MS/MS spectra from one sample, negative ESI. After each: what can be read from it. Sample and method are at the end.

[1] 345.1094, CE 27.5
124.0767, 223 [C7H10NO-]
132.0456, 450 [C8H6NO-]
133.0533, 631 [C8H7NO-•]
134.0609, 90 [C8H8NO-]
165.0432, 98 [C8H7NO3-•]
177.0431, 96 [C9H7NO3-•]
214.1237, 99 [C14H16NO-]
215.1183, 107 [C13H15N2O-]
229.0977, 58 [C13H13N2O2-]
241.0982, 49 [C14H13N2O2-]
257.1298, 190 [C15H17N2O2- (loss of C2O4)]
283.1088, 79 [C16H15N2O3- (loss of CH2O3)]
301.1196, 154 [C16H17N2O4- (loss of CO2)]
345.1091, 999 [C17H17N2O6- precursor]
-> Likely formula C17H18N2O6 ([M-H]-, ion C17H17N2O6-).

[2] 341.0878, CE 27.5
89.0243, 29
91.0188, 42
108.0219, 32
111.0450, 39
123.0452, 381 [C7H7O2-]
125.0244, 194 [C6H5O3-]
137.0240, 44 [C7H5O3-]
139.0407, 41 [C7H7O3-]
165.0198, 45 [C8H5O4-]
167.0349, 999 [C8H7O4-]
179.0348, 41 [C9H7O4-]
219.0666, 40 [C12H11O4-]
305.0667, 247 [C15H13O7- (loss of 2 H2O)]
341.0836, 60
-> Likely formula C15H18O9 ([M-H]-, ion C15H17O9-). Likely class: Organooxygen compounds.
Chance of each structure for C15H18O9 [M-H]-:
  COc1cc(C(=O)OC2CC(O)(C(=O)O)CC(O)C2O)ccc1O (in silico), p=15%
  COc1cc(C(=O)OC2C(O)CC(O)(C(=O)O)CC2O)ccc1O (in silico), p=6%
  COc1cc(C(=O)OC2(C(=O)O)CC(O)C(O)C(O)C2)ccc1O, p=4%
  other, p=75%

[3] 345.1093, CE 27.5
124.0767, 148 [C7H10NO-]
132.0455, 332 [C8H6NO-]
133.0534, 460 [C8H7NO-•]
134.0610, 53 [C8H8NO-]
165.0435, 62 [C8H7NO3-•]
177.0429, 70 [C9H7NO3-•]
214.1235, 62 [C14H16NO-]
215.1190, 89 [C13H15N2O-]
229.0980, 47 [C13H13N2O2-]
241.0985, 38 [C14H13N2O2-]
257.1299, 193 [C15H17N2O2- (loss of C2O4)]
283.1084, 92 [C16H15N2O3- (loss of CH2O3)]
301.1201, 74 [C16H17N2O4- (loss of CO2)]
345.1093, 999 [C17H17N2O6- precursor]
-> Likely formula C17H18N2O6 ([M-H]-, ion C17H17N2O6-).

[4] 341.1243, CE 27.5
59.0139, 927 [C2H3O2-]
71.0139, 452 [C3H3O2-]
85.0295, 75 [C4H5O2-]
89.0245, 465 [C3H5O3-]
101.0245, 230 [C4H5O3-]
113.0246, 200 [C5H5O3-]
119.0348, 114 [C4H7O4-]
119.0503, 227
135.0815, 102
143.0351, 31 [C6H7O4-]
161.0608, 999 [C10H9O2-]
179.0560, 69 [C6H11O6-]
179.0714, 176 [C10H11O3-]
341.1214, 103 [C16H21O8- precursor]
-> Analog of Hydroxytyrosol 1-O-glucoside (OCC1OC(OCCc2ccc(O)c(O)c2)C(O)C(O)C1O); mass difference +26.0157, +C2H2. So [M-H]- of C16H22O8. Most simply C2H2 more (two carbons and a double bond), position undetermined. The scaffold is a hypothesis.

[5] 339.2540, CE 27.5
145.0289, 9
183.0125, 9
277.2537, 883 [C19H33O- (loss of CH2O3)]
295.2632, 17
321.2438, 260 [C20H33O3- (loss of H2O)]
339.2541, 999 [C20H35O4- precursor]
-> Likely formula C20H36O4 ([M-H]-, ion C20H35O4-). Likely class: Fatty Acyls.

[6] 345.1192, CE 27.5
59.0138, 260 [C2H3O2-]
71.0138, 136 [C3H3O2-]
89.0244, 179 [C3H5O3-]
101.0247, 76 [C4H5O3-]
113.0246, 62 [C5H5O3-]
119.0348, 77 [C4H7O4-]
119.0501, 87 [C8H7O-]
121.0301, 46
135.0452, 999 [C8H7O2-]
139.0402, 66
147.0452, 93 [C9H7O2-]
165.0194, 42
183.0663, 231 [C9H11O4-]
345.1235, 73 [C15H21O9- precursor]
-> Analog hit: Hydroxytyrosol 1-O-glucoside | OCC1OC(OCCc2ccc(O)c(O)c2)C(O)C(O)C1O | [M-H]- | delta +30.0106 | +CH2O. So [M-H]- of C15H22O9. The scaffold is a hypothesis.

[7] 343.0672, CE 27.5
59.0138, 210 [C2H3O2-]
71.0138, 90 [C3H3O2-]
87.0088, 121 [C3H3O3-]
89.0246, 102 [C3H5O3-]
93.0345, 189 [C6H5O-]
101.0244, 114 [C4H5O3-]
137.0244, 372 [C7H5O3-]
152.0479, 164 [C8H8O3-•]
179.0352, 125 [C9H7O4-]
181.0142, 227 [C8H5O5-]
223.0241, 92 [C10H7O6-]
248.0324, 76 [C12H8O6-•]
283.0468, 118 [C12H11O8- (loss of C2H4O2)]
343.0672, 999 [C14H15O10- precursor]
-> Ion formula C14H15O10-; adduct and structure open.

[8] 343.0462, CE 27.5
153.0192, 73 [C7H5O4-]
165.0193, 142 [C8H5O4-]
177.0193, 205 [C9H5O4-]
193.0143, 335 [C9H5O5-]
203.0348, 101 [C11H7O4-]
229.0507, 87 [C13H9O4-]
231.0299, 693 [C12H7O5-]
271.0612, 70 [C15H11O5- (loss of C2O3)]
273.0402, 75 [C14H9O6- (loss of C3H2O2)]
295.0257, 74
297.0410, 225 [C16H9O6- (loss of CH2O2)]
323.0202, 150
325.0357, 540 [C17H9O7- (loss of H2O)]
343.0460, 999 [C17H11O8- precursor]
-> Ion formula C17H11O8-; adduct and structure open.

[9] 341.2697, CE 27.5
57.0346, 124 [C3H5O-]
59.0138, 68 [C2H3O2-]
89.0245, 53 [C3H5O3-]
101.0242, 30 [C4H5O3-]
139.1132, 34 [C9H15O-]
141.1287, 136 [C9H17O-]
169.1230, 143 [C10H17O2-]
185.1546, 426 [C11H21O2-]
213.1861, 68 [C13H25O2-]
225.1860, 75 [C14H25O2-]
281.2485, 31 [C18H33O2- (loss of C2H4O2)]
295.2649, 30 [C19H35O2- (loss of CH2O2)]
297.2785, 64
341.2698, 999 [C20H37O4- precursor]
-> Ion formula C20H37O4-; adduct and structure open.

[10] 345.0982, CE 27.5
93.0345, 61 [C6H5O-]
97.0294, 69 [C5H5O2-]
123.0451, 125 [C7H7O2-]
125.0244, 286 [C6H5O3-]
137.0248, 59 [C7H5O3-]
137.0610, 50 [C8H9O2-]
155.0349, 46 [C7H7O4-]
167.0349, 603 [C8H7O4-]
179.0351, 301 [C9H7O4-]
193.0503, 63 [C10H9O4-]
197.0455, 112 [C9H9O5-]
273.0778, 174 [C15H13O5- (loss of C3H4O2)]
285.0767, 81 [C16H13O5- (loss of C2H4O2)]
345.0982, 999 [C18H17O7- precursor]
-> Ion formula C18H17O7-; adduct and structure open.

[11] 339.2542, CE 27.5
53.0015, 19
59.0139, 22 [C2H3O2-]
83.9370, 19
99.0815, 151 [C6H11O-]
127.0766, 24 [C7H11O2-]
129.0919, 280 [C7H13O2-]
163.0138, 22
178.1552, 21
209.1545, 366 [C13H21O2-]
321.2429, 45 [C20H33O3- (loss of H2O)]
339.2538, 999 [C20H35O4- precursor]
-> Ion formula C20H35O4-; adduct and structure open. Likely class: Fatty Acyls.

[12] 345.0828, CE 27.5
59.0139, 999 [C2H3O2-]
71.0138, 502 [C3H3O2-]
78.9591, 32
85.0294, 82 [C4H5O2-]
89.0244, 486 [C3H5O3-]
95.0138, 22 [C5H3O2-]
101.0244, 257 [C4H5O3-]
113.0245, 199 [C5H5O3-]
119.0349, 183 [C4H7O4-]
121.0295, 249 [C7H5O2-]
135.0446, 20
139.0402, 64 [C7H7O3-]
165.0193, 165 [C8H5O4-]
345.0825, 334 [C14H17O10- precursor]
-> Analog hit: Secologanic acid | C=CC1C(OC2OC(CO)C(O)C(O)C2O)OC=C2C(=O)OC(O)CC21 | [M-H]- | delta -28.0313 | -C2H4. Ion C14H17O10-, neutral C14H18O10. The link is tentative.

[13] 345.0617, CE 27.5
59.0139, 117 [C2H3O2-]
109.0294, 114 [C6H5O2-]
137.0245, 178 [C7H5O3-]
139.0396, 190 [C7H7O3-]
149.0244, 339 [C8H5O3-]
151.0400, 111 [C8H7O3-]
161.0245, 351 [C9H5O3-]
163.0039, 236
165.0194, 748 [C8H5O4-]
176.0112, 196
177.0194, 999 [C9H5O4-]
183.0668, 157
190.0270, 109 [C10H6O4-•]
327.0513, 638 [C17H11O7- (loss of H2O)]
-> Likely formula C17H14O8 ([M-H]-, ion C17H13O8-).

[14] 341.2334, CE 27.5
59.0137, 9
84.0217, 174
97.0295, 41 [C5H5O2-]
99.0451, 49 [C5H7O2-]
119.0864, 21
127.1125, 13
135.0819, 13
137.0978, 10
171.1028, 622 [C9H15O3-]
297.1516, 13
341.2334, 999 [C19H33O5- precursor]
-> Likely formula C19H34O5 ([M-H]-, ion C19H33O5-). Likely class: Fatty Acyls.

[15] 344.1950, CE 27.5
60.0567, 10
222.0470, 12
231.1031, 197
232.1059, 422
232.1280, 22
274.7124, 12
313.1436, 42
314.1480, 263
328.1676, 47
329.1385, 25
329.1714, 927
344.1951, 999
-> No annotation.

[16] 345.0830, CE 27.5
59.0138, 62 [C2H3O2-]
71.0139, 30
89.0244, 34
101.0247, 13
103.0556, 50 [C8H7-]
106.0426, 29
121.0655, 71 [C8H9O-]
124.0166, 163 [C6H4O3-•]
139.0402, 133 [C7H7O3-]
165.0556, 58 [C9H9O3-]
168.0065, 476 [C7H4O5-•]
182.0219, 34
183.0300, 999 [C8H7O5-]
345.0833, 380 [C14H17O10- precursor]
-> Likely formula C14H18O10 ([M-H]-, ion C14H17O10-). Likely class: Tannins.

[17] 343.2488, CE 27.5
59.0138, 40 [C2H3O2-]
99.0813, 88 [C6H11O-]
113.0605, 22 [C6H9O2-]
121.1021, 42 [C9H13-]
171.1028, 298 [C9H15O3-]
181.0871, 153 [C10H13O3-]
193.1236, 180
225.1496, 229 [C13H21O3-]
230.0945, 67
243.1595, 39 [C13H23O4-]
289.1807, 151
307.1911, 24
325.1434, 40
343.2489, 999 [C19H35O5- precursor]
-> Likely formula C19H36O5 ([M-H]-, ion C19H35O5-). Likely class: Fatty Acyls.
Chance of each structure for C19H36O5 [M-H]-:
  9,13-dihydroxy-12-methoxyoctadec-10-enoic acid, CCCCCC(O)C(C=CC(O)CCCCCCCC(=O)O)OC, p=24%
  9,12-dihydroxy-13-methoxyoctadec-10-enoic acid, CCCCCC(OC)C(O)C=CC(O)CCCCCCCC(=O)O, p=4%
  other, p=72%

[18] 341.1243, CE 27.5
59.0139, 999 [C2H3O2-]
71.0138, 501 [C3H3O2-]
85.0294, 117 [C4H5O2-]
89.0244, 584 [C3H5O3-]
101.0244, 250 [C4H5O3-]
113.0245, 166 [C5H5O3-]
119.0350, 175 [C4H7O4-]
119.0504, 234
135.0816, 325
161.0607, 898 [C10H9O2-]
179.0560, 62 [C6H11O6-]
179.0712, 435 [C10H11O3-]
191.0350, 24
341.1235, 119 [C16H21O8- precursor]
-> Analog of Hydroxytyrosol 1-O-glucoside (OCC1OC(OCCc2ccc(O)c(O)c2)C(O)C(O)C1O); mass difference +26.0157, +C2H2. So [M-H]- of C16H22O8. Most simply C2H2 more (two carbons and a double bond), position undetermined. Treat the relationship as a lead only.

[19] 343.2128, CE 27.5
97.0659, 97 [C6H9O-]
123.0811, 20
125.0972, 999 [C8H13O-]
139.1127, 62 [C9H15O-]
173.1181, 467 [C9H17O3-]
187.0980, 146 [C9H15O4-]
281.2117, 29
299.1644, 54
311.1651, 31
325.1444, 28
325.2022, 19
328.1313, 59
328.1678, 306
343.2119, 818 [C18H31O6- precursor]
-> Likely formula C18H32O6 ([M-H]-, ion C18H31O6-).
Chance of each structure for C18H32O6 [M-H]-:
  O=C(O)CCCCCCCCOC(=O)CCCCCCCC(=O)O (in silico), p=19%
  other, p=81%

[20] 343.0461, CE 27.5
109.0295, 213 [C6H5O2-]
121.0295, 194 [C7H5O2-]
125.0243, 98 [C6H5O3-]
149.0245, 169 [C8H5O3-]
151.0035, 180
151.0401, 96
165.0193, 522 [C8H5O4-]
177.0194, 211 [C9H5O4-]
205.0501, 165
229.0505, 267 [C13H9O4-]
231.0294, 103 [C12H7O5-]
247.0613, 188
315.0514, 999 [C16H11O7- (loss of CO)]
343.0463, 770 [C17H11O8- precursor]
-> Ion formula C17H11O8-; adduct and structure open.

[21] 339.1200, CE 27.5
59.0138, 431 [C2H3O2-]
71.0139, 61 [C3H3O2-]
89.0244, 44 [C3H5O3-]
99.0088, 17
101.0244, 36
159.0564, 167 [C9H7N2O-]
161.0829, 80 [C7H13O4-]
173.0720, 140 [C10H9N2O-]
177.0670, 281 [C9H9N2O2-]
191.0827, 513 [C10H11N2O2-]
205.0620, 999 [C10H9N2O3-]
219.0776, 427 [C11H11N2O3-]
245.0922, 21
339.1200, 803 [C15H19N2O7- precursor]
-> Ion formula C15H19N2O7-; adduct and structure open. Likely class: Diazanaphthalenes.

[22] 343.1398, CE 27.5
59.0139, 657 [C2H3O2-]
71.0138, 300 [C3H3O2-]
89.0245, 440 [C3H5O3-]
95.0503, 87 [C6H7O-]
101.0245, 160 [C4H5O3-]
113.0245, 160 [C5H5O3-]
119.0351, 137 [C4H7O4-]
125.0245, 175 [C6H5O3-]
151.0768, 145 [C9H11O2-]
163.0764, 482 [C10H11O2-]
167.0351, 280 [C8H7O4-]
181.0505, 318 [C9H9O4-]
223.0613, 999 [C11H11O5-]
253.0716, 230 [C12H13O6- (loss of C4H10O2)]
-> Likely formula C16H24O8 ([M-H]-, ion C16H23O8-).

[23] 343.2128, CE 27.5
53.9195, 12
75.0087, 999 [C2H3O3-]
129.9453, 14
223.2068, 408 [C15H27O-]
267.1964, 330 [C16H27O3- (loss of C2H4O3)]
285.2073, 641 [C16H29O4- (loss of C2H2O2)]
325.1451, 25
328.1320, 20
343.2138, 653 [C18H31O6- precursor]
-> Ion formula C18H31O6-; adduct and structure open.

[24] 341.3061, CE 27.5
59.0139, 12 [C2H3O2-]
89.0245, 13 [C3H5O3-]
152.1039, 9
228.8524, 8
295.3000, 57 [C20H39O- (loss of CH2O2)]
297.2805, 85 [C19H37O2- (loss of C2H4O)]
341.3063, 999 [C21H41O3- precursor]
-> Ion formula C21H41O3-; adduct and structure open.

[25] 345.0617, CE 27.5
109.0294, 103 [C6H5O2-]
113.0246, 51 [C5H5O3-]
123.0451, 127 [C7H7O2-]
137.0246, 105 [C7H5O3-]
149.0244, 340 [C8H5O3-]
161.0244, 360 [C9H5O3-]
163.0037, 207
165.0192, 705 [C8H5O4-]
176.0119, 188
177.0193, 999 [C9H5O4-]
190.0275, 98
218.0219, 90
317.0667, 121 [C16H13O7- (loss of CO)]
327.0507, 555 [C17H11O7- (loss of H2O)]
-> Likely formula C17H14O8 ([M-H]-, ion C17H13O8-).

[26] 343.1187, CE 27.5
59.0139, 27
170.0732, 15
181.0871, 248 [C10H13O3-]
187.0763, 25
198.0688, 195 [C13H10O2-•]
211.0397, 23
213.0922, 99 [C14H13O2-]
225.0555, 96 [C14H9O3-]
226.0635, 368 [C14H10O3-•]
241.0871, 999 [C15H13O3-]
285.0767, 60 [C16H13O5- (loss of C3H6O)]
299.1289, 167 [C18H19O4- (loss of CO2)]
317.1385, 21
343.1138, 68
-> Likely formula C19H20O6 ([M-H]-, ion C19H19O6-).

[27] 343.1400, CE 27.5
59.0139, 999 [C2H3O2-]
71.0138, 91 [C3H3O2-]
79.0807, 13
85.0295, 21
87.0085, 17
89.0243, 30
101.0241, 61 [C4H5O3-]
113.0244, 31
166.0636, 35
179.0562, 20
181.0514, 21
181.0871, 541 [C10H13O3-]
264.1017, 15
343.1437, 180 [C16H23O8- precursor]
-> Likely formula C16H24O8 ([M-H]-, ion C16H23O8-).

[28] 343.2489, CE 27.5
59.0138, 17
99.0816, 40 [C6H11O-]
121.1025, 58 [C9H13-]
127.1132, 15
171.1027, 438 [C9H15O3-]
181.0867, 103 [C10H13O3-]
193.1234, 109
211.1345, 37 [C12H19O3-]
225.1499, 122 [C13H21O3-]
230.0947, 13
243.1594, 42 [C13H23O4-]
303.1236, 36
313.1454, 33
343.2490, 999 [C19H35O5- precursor]
-> Likely formula C19H36O5 ([M-H]-, ion C19H35O5-). Likely class: Fatty Acyls.
Chance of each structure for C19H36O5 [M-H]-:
  9,13-dihydroxy-12-methoxyoctadec-10-enoic acid, CCCCCC(O)C(C=CC(O)CCCCCCCC(=O)O)OC, p=30%
  9,13-dihydroxy-10-methoxyoctadec-11-enoic acid, CCCCCC(O)C=CC(OC)C(O)CCCCCCCC(=O)O, p=5%
  12,13-dihydroxy-11-methoxy-9-octadecenoic acid, CCCCCC(O)C(O)C(C=CCCCCCCCC(=O)O)OC, p=4%
  other, p=61%

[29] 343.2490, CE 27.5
59.0137, 25
75.9418, 12
94.0651, 12
121.1022, 103 [C9H13-]
127.1133, 14
137.0964, 13
139.1126, 21
171.1027, 775 [C9H15O3-]
181.0870, 178 [C10H13O3-]
182.1088, 14
263.7817, 13
299.1680, 15
311.1642, 114
343.2487, 999 [C19H35O5- precursor]
-> Likely formula C19H36O5 ([M-H]-, ion C19H35O5-). Likely class: Fatty Acyls.
Chance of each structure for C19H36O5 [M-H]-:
  9,13-dihydroxy-10-methoxyoctadec-11-enoic acid, CCCCCC(O)C=CC(OC)C(O)CCCCCCCC(=O)O, p=30%
  9,12-dihydroxy-13-methoxyoctadec-10-enoic acid, CCCCCC(OC)C(O)C=CC(O)CCCCCCCC(=O)O, p=6%
  9,13-dihydroxy-12-methoxyoctadec-10-enoic acid, CCCCCC(O)C(C=CC(O)CCCCCCCC(=O)O)OC, p=5%
  other, p=59%

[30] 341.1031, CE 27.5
255.0302, 39
283.0277, 7
283.0616, 97 [C16H11O5- (loss of C3H6O)]
297.0775, 27 [C17H13O5- (loss of C2H4O)]
298.0849, 123 [C17H14O5-•]
311.0562, 26 [C17H11O6- (loss of C2H6)]
311.0912, 7
313.1095, 8
326.0800, 503 [C18H14O6-•]
341.1033, 999 [C19H17O6- precursor]
-> Likely formula C19H18O6 ([M-H]-, ion C19H17O6-).

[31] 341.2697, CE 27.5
59.0139, 23 [C2H3O2-]
71.0137, 13 [C3H3O2-]
71.0502, 107 [C4H7O-]
73.0295, 40 [C3H5O2-]
83.0505, 15 [C5H7O-]
89.0244, 18 [C3H5O3-]
99.0452, 18 [C5H7O2-]
101.0608, 144 [C5H9O2-]
223.2071, 81 [C15H27O-]
297.2431, 49 [C18H33O3- (loss of C2H4O)]
311.0565, 45
323.2581, 38
326.0801, 122
341.2697, 999 [C20H37O4- precursor]
-> Ion formula C20H37O4-; adduct and structure open.

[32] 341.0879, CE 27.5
67.0189, 24 [C4H3O-]
71.0138, 25 [C3H3O2-]
93.0346, 167 [C6H5O-]
111.0453, 58 [C6H7O2-]
123.0452, 90 [C7H7O2-]
137.0246, 42 [C7H5O3-]
155.0350, 41 [C7H7O4-]
167.0350, 211 [C8H7O4-]
173.0455, 999 [C7H9O5-]
191.0561, 27 [C7H11O6-]
341.0875, 95 [C15H17O9- precursor]
-> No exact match. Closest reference: 4-Feruloylquinic acid, COc1cc(C=CC(=O)OC2C(O)CC(O)(C(=O)O)CC2O)ccc1O ([M-H]- 367.1035), shifted by -26.0157 (-C2H2). Formula C15H18O9, [M-H]-. Suggests C2H2 fewer. The scaffold is a hypothesis.

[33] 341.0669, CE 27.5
109.0295, 175 [C6H5O2-]
123.0451, 129 [C7H7O2-]
151.0397, 117 [C8H7O3-]
177.0193, 380 [C9H5O4-]
187.0405, 62 [C11H7O3-]
189.0194, 327
190.0269, 142 [C10H6O4-•]
191.0349, 70 [C10H7O4-]
216.0069, 108
217.0143, 225
219.0301, 106 [C11H7O5-]
231.0294, 52 [C12H7O5-]
281.0462, 116 [C16H9O5- (loss of C2H4O2)]
341.0667, 999 [C18H13O7- precursor]
-> Ion formula C18H13O7-; adduct and structure open. Likely class: Flavonoids.

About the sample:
Species named by the depositors: Taxus wallichiana var. chinensis
MS platform: Q Exactive
Dataset: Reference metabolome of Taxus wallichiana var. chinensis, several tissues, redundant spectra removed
